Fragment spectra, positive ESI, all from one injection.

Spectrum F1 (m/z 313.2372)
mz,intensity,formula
67.055,639,C5H7+
69.071,452,C5H9+
81.070,999,C6H9+
83.086,464,C6H11+
93.070,667,C7H9+
95.086,851,C7H11+
107.086,426,C8H11+
109.102,580,C8H13+
119.086,386,C9H11+
121.101,431,C9H13+
Interpretation: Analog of FA 18:1;O2; mass difference -2.0157, -H2. 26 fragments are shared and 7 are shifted. Likely C18H32O4, observed as [M+H]+. Probably two fewer hydrogens (one more ring or double bond); the site is not known. Treat the relationship as a lead only. Eluted at 10.7 min.

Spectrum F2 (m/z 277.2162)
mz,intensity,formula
67.055,571,C5H7+
69.070,654,C5H9+
79.055,537,C6H7+
81.070,717,C6H9+
93.070,941,C7H9+
95.086,667,C7H11+
107.086,677,C8H11+
121.101,502,C9H13+
123.081,621,C8H11O+
277.216,999,C18H29O2+ (precursor)
Interpretation: The ion is C18H29O2+. Eluted at 10.9 min.

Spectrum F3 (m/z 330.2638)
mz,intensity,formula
55.055,344,C4H7+
67.055,318,C5H7+
81.071,306,C6H9+
83.086,280,C6H11+
88.076,356,
97.102,692,C7H13+
107.086,281,C8H11+
125.096,999,C8H13O+
189.113,758,C9H17O4+
218.190,606,
Interpretation: The ion is C18H36NO4+. Eluted at 10.8 min.

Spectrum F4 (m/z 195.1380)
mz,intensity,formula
67.055,251,C5H7+
79.055,226,C6H7+
81.070,739,C6H9+
93.070,752,C7H9+
95.086,549,C7H11+
107.086,300,C8H11+ (loss of C4H8O2)
135.117,999,C10H15+ (loss of C2H4O2)
149.133,240,C11H17+ (loss of CH2O2)
177.128,280,C12H17O+ (loss of H2O)
195.138,188,C12H19O2+ (precursor)
Interpretation: The ion is C12H19O2+. Eluted at 10.8 min.

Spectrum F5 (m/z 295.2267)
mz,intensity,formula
67.055,483,C5H7+
69.071,645,C5H9+
79.055,328,C6H7+
81.070,684,C6H9+
93.070,452,C7H9+
95.086,777,C7H11+
105.070,363,C8H9+
107.086,400,C8H11+
123.081,999,C8H11O+
135.117,346,C10H15+
Interpretation: The ion is C18H31O3+. Eluted at 10.7 min.

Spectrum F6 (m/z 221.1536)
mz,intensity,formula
73.047,358,
91.058,498,
93.070,241,C7H9+
107.086,234,C8H11+
119.086,364,C9H11+
121.101,300,C9H13+
139.112,851,C9H15O+ (loss of C5H6O)
161.132,361,C12H17+ (loss of C2H4O2)
175.148,300,C13H19+ (loss of CH2O2)
221.154,999,C14H21O2+ (precursor)
Interpretation: The ion is C14H21O2+. Eluted at 10.8 min.

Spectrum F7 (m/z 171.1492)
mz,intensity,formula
55.055,313,C4H7+
69.070,80,C5H9+
72.045,866,C3H6NO+ (loss of C6H13N)
79.055,54,C6H7+ (loss of C3H12N2O)
83.086,367,C6H11+ (loss of C3H8N2O)
89.071,999,C3H9N2O+ (loss of C6H10)
97.101,126,C7H13+ (loss of C2H6N2O)
107.086,49,C8H11+ (loss of CH8N2O)
148.977,52,
171.149,855,C9H19N2O+ (precursor)
Interpretation: C9H19N2O+; most likely C9H18N2O as [M+H]+. No structure assigned. Eluted at 10.9 min.
Structure candidates for C9H18N2O [M+H]+, most likely first: 37% 3-Cyclohexyl-1,1-dimethylurea, CN(C)C(=O)NC1CCCCC1 | 63% not listed

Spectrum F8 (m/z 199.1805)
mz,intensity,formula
69.070,42,C5H9+
72.045,63,C3H6NO+
74.097,999,C4H12N+
81.070,26,
83.086,97,C6H11+
100.076,294,C5H10NO+ (loss of C6H13N)
117.103,31,
143.085,29,
157.101,37,
199.181,210,C11H23N2O+ (precursor)
Interpretation: C11H23N2O+; most likely C11H22N2O as [M+H]+. No structure assigned. Eluted at 10.6 min.
Structure candidates for C11H22N2O [M+H]+, most likely first: 20% 3-cyclohexyl-1,1-diethylurea, CCN(CC)C(=O)NC1CCCCC1 | 80% not listed

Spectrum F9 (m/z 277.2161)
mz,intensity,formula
67.055,381,C5H7+
69.071,683,C5H9+
79.055,425,C6H7+
81.070,487,C6H9+
93.070,557,C7H9+
95.086,532,C7H11+
105.070,501,C8H9+
107.086,488,C8H11+
123.081,999,C8H11O+
277.216,635,C18H29O2+ (precursor)
Interpretation: The ion is C18H29O2+. Eluted at 10.8 min.

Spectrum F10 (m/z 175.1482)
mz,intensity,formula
67.055,90,C5H7+
81.070,208,C6H9+ (loss of C7H10)
91.055,380,C7H7+ (loss of C6H12)
93.070,118,C7H9+ (loss of C6H10)
95.086,142,C7H11+ (loss of C6H8)
105.070,406,C8H9+ (loss of C5H10)
119.086,734,C9H11+ (loss of C4H8)
133.101,683,C10H13+ (loss of C3H6)
147.117,257,C11H15+ (loss of C2H4)
175.148,999,C13H19+ (precursor)
Interpretation: The ion is C13H19+. Eluted at 10.9 min.

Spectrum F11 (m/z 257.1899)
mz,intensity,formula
69.071,659,C5H9+
95.086,140,C7H11+
145.102,155,C11H13+
159.117,259,C12H15+ (loss of C6H10O)
173.133,156,C13H17+ (loss of C5H8O)
183.117,180,C14H15+ (loss of C4H10O)
187.112,230,C13H15O+ (loss of C5H10)
201.127,242,C14H17O+ (loss of C4H8)
239.179,149,
257.190,999,C18H25O+ (precursor)
Interpretation: The ion is C18H25O+. Eluted at 10.9 min.

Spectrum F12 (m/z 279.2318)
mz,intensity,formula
67.055,622,C5H7+
69.070,139,C5H9+
81.070,754,C6H9+
83.086,124,C6H11+
93.070,155,C7H9+
95.086,999,C7H11+
107.086,142,C8H11+
109.101,683,C8H13+
123.117,204,C9H15+
279.232,271,C18H31O2+ (precursor)
Interpretation: The ion is C18H31O2+. Eluted at 10.7 min.

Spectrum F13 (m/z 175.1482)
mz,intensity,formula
81.071,148,C6H9+ (loss of C7H10)
91.055,580,C7H7+ (loss of C6H12)
93.070,161,C7H9+ (loss of C6H10)
95.086,141,C7H11+ (loss of C6H8)
105.070,417,C8H9+ (loss of C5H10)
107.086,110,C8H11+ (loss of C5H8)
119.086,813,C9H11+ (loss of C4H8)
133.101,795,C10H13+ (loss of C3H6)
147.117,136,C11H15+ (loss of C2H4)
175.148,999,C13H19+ (precursor)
Interpretation: The ion is C13H19+. Eluted at 10.8 min.
Structure candidates for C13H20O [M+H-H2O]+, most likely first: 12% 2,5,5-trimethyl-1,3,6,7-tetrahydronaphthalen-2-ol, CC1(O)CC=C2C(=CCCC2(C)C)C1 | 3% CC1=CC2=CC(O)CC(C)(C)C2CC1 (in silico) | 85% not listed

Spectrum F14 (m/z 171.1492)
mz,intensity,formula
55.055,180,C4H7+
69.070,37,
72.045,959,C3H6NO+ (loss of C6H13N)
83.086,309,C6H11+ (loss of C3H8N2O)
89.071,999,C3H9N2O+ (loss of C6H10)
97.101,43,C7H13+ (loss of C2H6N2O)
107.086,33,
148.977,47,
156.094,33,
171.149,970,C9H19N2O+ (precursor)
Interpretation: C9H19N2O+; most likely C9H18N2O as [M+H]+. No structure assigned. Eluted at 10.7 min.
Structure candidates for C9H18N2O [M+H]+, most likely first: 38% 3-Cyclohexyl-1,1-dimethylurea, CN(C)C(=O)NC1CCCCC1 | 62% not listed

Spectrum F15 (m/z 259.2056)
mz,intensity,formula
105.070,245,C8H9+
119.086,333,C9H11+
131.086,253,C10H11+
133.101,315,C10H13+
145.101,245,C11H13+
157.101,199,C12H13+
171.117,276,C13H15+ (loss of C5H12O)
175.148,549,C13H19+ (loss of C5H8O)
241.195,539,C18H25+ (loss of H2O)
259.206,999,C18H27O+ (precursor)
Interpretation: The ion is C18H27O+. Eluted at 10.9 min.

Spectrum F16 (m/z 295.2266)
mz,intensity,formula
67.055,207,C5H7+
69.070,999,C5H9+
81.070,504,C6H9+
93.070,237,C7H9+
95.086,337,C7H11+
105.070,182,C8H9+
107.086,225,C8H11+
123.081,354,C8H11O+
147.117,183,C11H15+
277.216,185,C18H29O2+ (loss of H2O)
Interpretation: The ion is C18H31O3+. Eluted at 10.9 min.

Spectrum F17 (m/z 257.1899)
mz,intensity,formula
131.086,391,C10H11+
145.101,488,C11H13+
157.101,193,C12H13+
159.117,300,C12H15+ (loss of C6H10O)
169.102,203,C13H13+ (loss of C5H12O)
171.117,186,C13H15+ (loss of C5H10O)
173.133,232,C13H17+ (loss of C5H8O)
183.117,209,C14H15+ (loss of C4H10O)
239.179,402,
257.190,999,C18H25O+ (precursor)
Interpretation: The ion is C18H25O+. Eluted at 10.7 min.

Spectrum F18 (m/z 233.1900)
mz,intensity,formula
81.070,234,C6H9+
95.086,252,C7H11+
121.101,202,C9H13+
131.086,221,C10H11+
133.101,270,C10H13+
145.101,232,C11H13+ (loss of C5H12O)
159.117,254,C12H15+ (loss of C4H10O)
173.132,207,C13H17+ (loss of C3H8O)
215.179,999,C16H23+ (loss of H2O)
233.190,683,C16H25O+ (precursor)
Interpretation: The ion is C16H25O+. Eluted at 10.7 min.

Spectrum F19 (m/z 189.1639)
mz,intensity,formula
81.070,222,C6H9+
91.055,294,C7H7+ (loss of C7H14)
95.086,269,C7H11+ (loss of C7H10)
105.070,285,C8H9+ (loss of C6H12)
107.086,280,C8H11+ (loss of C6H10)
119.086,472,C9H11+ (loss of C5H10)
133.101,620,C10H13+ (loss of C4H8)
147.117,406,C11H15+ (loss of C3H6)
168.056,243,
189.164,999,C14H21+ (precursor)
Interpretation: The ion is C14H21+. Eluted at 10.7 min.

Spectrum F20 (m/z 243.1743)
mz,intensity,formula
95.086,101,C7H11+
107.086,106,C8H11+
143.086,160,C11H11+
145.101,87,C11H13+ (loss of C6H10O)
157.101,128,C12H13+ (loss of C5H10O)
159.117,158,C12H15+ (loss of C5H8O)
185.132,999,C14H17+ (loss of C3H6O)
199.148,314,C15H19+ (loss of C2H4O)
225.164,96,C17H21+ (loss of H2O)
243.174,279,C17H23O+ (precursor)
Interpretation: The ion is C17H23O+. May be an in-source fragment. Eluted at 10.8 min.

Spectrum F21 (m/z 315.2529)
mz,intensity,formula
67.055,470,C5H7+
69.070,246,C5H9+
81.070,703,C6H9+
83.086,279,C6H11+
93.070,183,C7H9+
95.086,999,C7H11+
109.102,686,C8H13+
121.101,197,C9H13+
261.221,186,C18H29O+ (loss of 3 H2O)
279.232,375,C18H31O2+ (loss of 2 H2O)
Interpretation: C18H35O4+; most likely C18H34O4 as [M+H]+. No structure assigned. Eluted at 10.7 min.
Structure candidates for C18H34O4 [M+H]+, most likely first: 10% 18-hydroxy-(9,10)-epoxy-octadecanoate, O=C(O)CCCCCCCC1OC1CCCCCCCCO | 90% not listed

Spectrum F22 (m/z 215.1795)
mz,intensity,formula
95.086,138,C7H11+
117.070,102,C9H9+ (loss of C7H14)
119.086,134,C9H11+ (loss of C7H12)
121.101,128,C9H13+ (loss of C7H10)
131.086,284,C10H11+ (loss of C6H12)
133.101,185,C10H13+ (loss of C6H10)
145.101,288,C11H13+ (loss of C5H10)
159.117,329,C12H15+ (loss of C4H8)
173.133,240,C13H17+ (loss of C3H6)
215.179,999,C16H23+ (precursor)
Interpretation: The ion is C16H23+. Co-elutes with F18, which gives this ion as a fragment: possibly formed in the source. Eluted at 10.7 min.

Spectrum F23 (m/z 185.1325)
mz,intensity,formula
69.071,36,C5H9+
93.070,46,C7H9+ (loss of C7H8)
105.070,45,C8H9+ (loss of C6H8)
129.070,51,C10H9+ (loss of C4H8)
131.086,31,C10H11+ (loss of C4H6)
142.078,32,C11H10+•
143.086,208,C11H11+ (loss of C3H6)
157.101,198,C12H13+ (loss of C2H4)
170.109,98,C13H14+•
185.132,999,C14H17+ (precursor)
Interpretation: The ion is C14H17+. Eluted at 10.8 min.

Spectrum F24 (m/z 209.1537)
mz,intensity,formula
85.065,449,C5H9O+
107.086,377,C8H11+
109.065,412,C7H9O+
109.101,444,C8H13+
133.101,999,C10H13+ (loss of C3H8O2)
149.132,338,C11H17+ (loss of C2H4O2)
151.112,951,C10H15O+ (loss of C3H6O)
173.133,432,C13H17+ (loss of 2 H2O)
191.143,324,C13H19O+ (loss of H2O)
209.154,510,C13H21O2+ (precursor)
Interpretation: The ion is C13H21O2+. Eluted at 10.6 min.

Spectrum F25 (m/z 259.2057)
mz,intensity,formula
91.055,249,C7H7+
105.070,241,C8H9+
119.086,321,C9H11+
131.086,264,C10H11+
133.101,332,C10H13+
145.101,420,C11H13+
171.117,345,C13H15+ (loss of C5H12O)
175.148,471,C13H19+ (loss of C5H8O)
241.195,621,C18H25+ (loss of H2O)
259.206,999,C18H27O+ (precursor)
Interpretation: The ion is C18H27O+. Eluted at 10.8 min.

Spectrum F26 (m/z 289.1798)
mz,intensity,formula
81.070,191,C6H9+
95.086,228,C7H11+
107.086,400,C8H11+
109.065,228,C7H9O+
121.101,324,C9H13+
135.080,240,C9H11O+
137.096,235,C9H13O+
159.117,525,C12H15+
185.132,999,C14H17+
243.174,367,C17H23O+ (loss of CH2O2)
Interpretation: The ion is C18H25O3+. Eluted at 10.8 min.
Structure candidates for C18H24O3 [M+H]+, most likely first: 10% CC(=O)C=CC=C(C)C=CC1=C(C)CCCC1(C)C(=O)O (in silico) | 5% CC1C=C2C3C(CCC2(C)C)OC(=O)C32CCC(=O)C12C | 85% not listed

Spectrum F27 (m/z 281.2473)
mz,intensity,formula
55.055,359,C4H7+
57.071,423,C4H9+
67.055,461,C5H7+
69.070,999,C5H9+
81.070,832,C6H9+
83.086,785,C6H11+
95.086,921,C7H11+
97.102,608,C7H13+
109.102,544,C8H13+
245.226,362,
Interpretation: The ion is C18H33O2+. Eluted at 10.9 min.

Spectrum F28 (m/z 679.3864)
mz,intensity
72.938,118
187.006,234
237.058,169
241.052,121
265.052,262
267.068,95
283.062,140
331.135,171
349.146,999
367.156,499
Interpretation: Unassigned. Eluted at 10.8 min.

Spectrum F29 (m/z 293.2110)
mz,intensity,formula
67.055,682,C5H7+
81.070,999,C6H9+
83.086,600,C6H11+
93.070,758,C7H9+
95.086,936,C7H11+
107.086,625,C8H11+
109.102,638,C8H13+
119.086,541,C9H11+
121.101,860,C9H13+
123.081,577,C8H11O+
Interpretation: The ion is C18H29O3+. Eluted at 10.7 min.

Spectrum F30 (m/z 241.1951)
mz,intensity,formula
117.070,110,C9H9+
129.070,113,C10H9+
131.085,112,C10H11+
143.085,170,C11H11+ (loss of C7H14)
145.101,131,C11H13+ (loss of C7H12)
157.102,287,C12H13+ (loss of C6H12)
171.117,320,C13H15+ (loss of C5H10)
185.132,259,C14H17+ (loss of C4H8)
199.148,174,C15H19+ (loss of C3H6)
241.195,999,C18H25+ (precursor)
Interpretation: The ion is C18H25+. Eluted at 10.8 min.

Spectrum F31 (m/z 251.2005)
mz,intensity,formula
57.071,999,C4H9+
67.055,459,C5H7+
79.055,400,C6H7+
81.070,684,C6H9+
93.070,556,C7H9+
95.086,594,C7H11+
107.086,522,C8H11+
109.101,416,C8H13+
121.101,533,C9H13+
127.112,418,C8H15O+
Interpretation: The ion is C16H27O2+. Eluted at 10.8 min.

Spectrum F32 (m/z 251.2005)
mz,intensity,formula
57.071,222,C4H9+
67.055,754,C5H7+
81.070,900,C6H9+
93.070,382,C7H9+
95.086,999,C7H11+
107.086,300,C8H11+
109.101,671,C8H13+
121.101,251,C9H13+
123.117,246,C9H15+
251.200,231,C16H27O2+ (precursor)
Interpretation: The ion is C16H27O2+. Eluted at 10.9 min.

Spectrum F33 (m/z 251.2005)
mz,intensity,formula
67.055,473,C5H7+
81.070,839,C6H9+
93.070,595,C7H9+
95.086,999,C7H11+
107.086,436,C8H11+
109.102,682,C8H13+
121.101,333,C9H13+
123.117,256,C9H15+
191.180,304,C14H23+ (loss of C2H4O2)
215.180,297,C16H23+ (loss of 2 H2O)
Interpretation: The ion is C16H27O2+. Eluted at 10.7 min.

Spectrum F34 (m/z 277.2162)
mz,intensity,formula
67.055,752,C5H7+
79.055,496,C6H7+
81.070,901,C6H9+
93.070,909,C7H9+
95.086,700,C7H11+
107.086,637,C8H11+
121.101,631,C9H13+
133.101,542,C10H13+
147.117,525,C11H15+
277.216,999,C18H29O2+ (precursor)
Interpretation: The ion is C18H29O2+. Eluted at 10.7 min.

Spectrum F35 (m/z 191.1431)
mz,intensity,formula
93.070,94,C7H9+ (loss of C6H10O)
105.070,231,C8H9+ (loss of C5H10O)
107.086,143,C8H11+ (loss of C5H8O)
121.101,141,C9H13+ (loss of C4H6O)
131.086,232,C10H11+ (loss of C3H8O)
133.101,999,C10H13+ (loss of C3H6O)
135.080,117,C9H11O+ (loss of C4H8)
149.133,311,C11H17+ (loss of C2H2O)
173.133,303,C13H17+ (loss of H2O)
191.143,299,C13H19O+ (precursor)
Interpretation: The ion is C13H19O+. Eluted at 10.6 min.

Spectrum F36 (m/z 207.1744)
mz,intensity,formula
67.055,355,C5H7+
81.070,525,C6H9+
95.086,526,C7H11+
107.086,358,C8H11+
109.101,367,C8H13+ (loss of C6H10O)
119.086,423,C9H11+ (loss of C5H12O)
133.101,609,C10H13+ (loss of C4H10O)
147.117,661,C11H15+ (loss of C3H8O)
189.164,999,C14H21+ (loss of H2O)
207.174,888,C14H23O+ (precursor)
Interpretation: The ion is C14H23O+. Eluted at 10.7 min.

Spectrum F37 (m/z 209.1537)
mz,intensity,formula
81.070,546,C6H9+
95.086,620,C7H11+
107.086,450,C8H11+
109.101,393,C8H13+
133.101,404,C10H13+ (loss of C3H8O2)
151.112,373,C10H15O+ (loss of C3H6O)
165.128,979,C11H17O+ (loss of C2H4O)
191.143,385,C13H19O+ (loss of H2O)
203.938,709,
209.153,999,C13H21O2+ (precursor)
Interpretation: The ion is C13H21O2+. Eluted at 10.7 min.

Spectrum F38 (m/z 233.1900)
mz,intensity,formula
81.070,277,C6H9+
95.086,293,C7H11+
121.102,331,C9H13+
131.085,261,C10H11+
133.101,239,C10H13+
135.117,253,C10H15+ (loss of C6H10O)
145.101,302,C11H13+ (loss of C5H12O)
159.117,296,C12H15+ (loss of C4H10O)
215.179,999,C16H23+ (loss of H2O)
233.190,959,C16H25O+ (precursor)
Interpretation: The ion is C16H25O+. Eluted at 10.8 min.

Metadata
Sample origin: Phormidium molle SAG 26.99
Acquired on: Q Exactive HF
Preparation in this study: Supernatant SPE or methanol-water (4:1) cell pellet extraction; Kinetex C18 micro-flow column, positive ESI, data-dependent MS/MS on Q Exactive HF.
Extract: solid-phase extraction of supernatant
Material: culture supernatant (SPE)
Method: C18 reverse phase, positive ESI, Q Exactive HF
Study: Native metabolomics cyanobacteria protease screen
